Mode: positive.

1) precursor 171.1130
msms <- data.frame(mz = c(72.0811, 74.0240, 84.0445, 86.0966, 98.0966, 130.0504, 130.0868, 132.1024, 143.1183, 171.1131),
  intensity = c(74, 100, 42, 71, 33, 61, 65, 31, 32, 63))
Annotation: Composition C8H15N2O2+; not identified further. Elutes at 2.0 min.
Fragment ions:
  171.1131 precursor
  143.1183 C7H15N2O+ (CO lost)
  132.1024 C6H14NO2+ (C2HN lost)
  130.0868 C6H12NO2+ (C2H3N lost)
  98.0966 C6H12N+ (C2H3NO2 lost)
  86.0966 C5H12N+ (C3H3NO2 lost)
  84.0445 C4H6NO+ (C4H9NO lost)
  74.0240 C2H4NO2+ (C6H11N lost)
  72.0811 C4H10N+ (C4H5NO2 lost)

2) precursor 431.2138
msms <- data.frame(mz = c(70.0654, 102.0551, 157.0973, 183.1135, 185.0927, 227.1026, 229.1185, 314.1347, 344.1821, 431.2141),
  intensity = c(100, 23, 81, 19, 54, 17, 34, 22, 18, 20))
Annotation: Likely formula C18H30N4O8 ([M+H]+, ion C18H31N4O8+). Elutes at 2.0 min.
Ranked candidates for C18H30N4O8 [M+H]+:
  CC(C)C(NC(=O)C(CCC(=O)O)NC(=O)C1CCCN1C(=O)C(N)CO)C(=O)O (in silico) 0.15
  other 0.85
Fragment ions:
  431.2141 precursor
  344.1821 C15H26N3O6+ (C3H5NO2 lost)
  314.1347 C13H20N3O6+
  229.1185 C10H17N2O4+
  227.1026 C10H15N2O4+
  185.0927 C8H13N2O3+
  183.1135 C9H15N2O2+
  157.0973 C7H13N2O2+
  102.0551 C4H8NO2+
  70.0654 C4H8N+

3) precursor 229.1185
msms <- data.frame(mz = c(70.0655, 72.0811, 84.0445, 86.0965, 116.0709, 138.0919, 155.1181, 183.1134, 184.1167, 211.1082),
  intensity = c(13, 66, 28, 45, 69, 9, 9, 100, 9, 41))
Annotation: Composition C10H17N2O4+; not identified further. Class: Carboxylic acids and derivatives. Possibly formed in the source. Elutes at 2.0 min.
Fragment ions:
  211.1082 C10H15N2O3+ (H2O lost)
  183.1134 C9H15N2O2+ (CH2O2 lost)
  155.1181 C8H15N2O+ (C2H2O3 lost)
  138.0919 C8H12NO+ (C2H5NO3 lost)
  116.0709 C5H10NO2+
  86.0965 C5H12N+
  84.0445 C4H6NO+
  72.0811 C4H10N+
  70.0655 C4H8N+

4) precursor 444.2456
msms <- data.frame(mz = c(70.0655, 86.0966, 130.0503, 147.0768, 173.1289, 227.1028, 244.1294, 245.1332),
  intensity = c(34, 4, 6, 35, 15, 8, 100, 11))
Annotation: Likely formula C19H33N5O7 ([M+H]+, ion C19H34N5O7+). Elutes at 2.1 min.
Ranked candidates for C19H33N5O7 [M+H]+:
  CCC(C)C(NC(=O)C(N)CO)C(=O)N1CCCC1C(=O)NC(CCC(N)=O)C(=O)O (in silico) 0.13
  CC(C)CC(NC(=O)C(N)CO)C(=O)N1CCCC1C(=O)NC(CCC(N)=O)C(=O)O (in silico) 0.06
  other 0.81
Fragment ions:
  244.1294 C10H18N3O4+
  227.1028 C10H15N2O4+
  173.1289 C8H17N2O2+
  147.0768 C5H11N2O3+
  130.0503 C5H8NO3+
  70.0655 C4H8N+

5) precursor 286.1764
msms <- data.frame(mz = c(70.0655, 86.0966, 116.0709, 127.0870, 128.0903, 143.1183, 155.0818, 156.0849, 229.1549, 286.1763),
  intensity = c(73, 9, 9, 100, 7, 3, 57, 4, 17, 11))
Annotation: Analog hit: diprotin A | CCC(C)C(N)C(=O)N1CCCC1C(=O)NC(C(=O)O)C(C)CC | [M+H]+ | delta -56.0626 | -C4H8. Ion C13H24N3O4+, neutral C13H23N3O4. Treat the relationship as a lead only. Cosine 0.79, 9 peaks. Elutes at 2.1 min.
Fragment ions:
  286.1763 precursor
  229.1549 C11H21N2O3+ (C2H3NO lost)
  155.0818 C7H11N2O2+
  127.0870 C6H11N2O+
  116.0709 C5H10NO2+
  86.0966 C5H12N+
  70.0655 C4H8N+

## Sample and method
Organism: Staphylococcus aureus
Mass spectrometer: Q Exactive
Preparation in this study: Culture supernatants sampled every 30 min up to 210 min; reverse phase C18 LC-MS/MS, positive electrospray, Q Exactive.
Run details: time: 180 min; method: C18 reverse phase, positive mode, Q Exactive; medium: RPMI + 10% LB; material: culture supernatant
Project: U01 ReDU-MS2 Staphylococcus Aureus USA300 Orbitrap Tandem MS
